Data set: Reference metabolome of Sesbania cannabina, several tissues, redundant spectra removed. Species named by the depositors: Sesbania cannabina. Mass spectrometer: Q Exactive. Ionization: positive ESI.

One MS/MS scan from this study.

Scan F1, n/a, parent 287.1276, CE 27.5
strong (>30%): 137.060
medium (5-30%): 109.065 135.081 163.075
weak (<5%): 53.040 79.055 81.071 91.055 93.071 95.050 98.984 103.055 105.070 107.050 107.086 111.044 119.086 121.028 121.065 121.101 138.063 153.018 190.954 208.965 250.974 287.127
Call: C17H19O4+; most likely C17H18O4 as [M+H]+. No structure assigned. Confidence 0.96.
Chance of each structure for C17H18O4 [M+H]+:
Isosativan, COc1ccc(C2COc3cc(OC)ccc3C2)c(O)c1 (28%)
3-methoxy-4-(7-methoxy-3,4-dihydro-2H-chromen-3-yl)phenol, COc1ccc2c(c1)OCC(c1ccc(O)cc1OC)C2 (4%)
not listed (68%)
Peaks:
287.127 C17H19O4+ (precursor)
163.075 C10H11O2+ loss of C7H8O2
137.060 C8H9O2+ loss of C9H10O2
135.081 C9H11O+ loss of C8H8O3
109.065 C7H9O+ loss of C10H10O3
107.050 C7H7O+ loss of C10H12O3
105.070 C8H9+ loss of C9H10O4
103.055 C8H7+ loss of C9H12O4
79.055 C6H7+
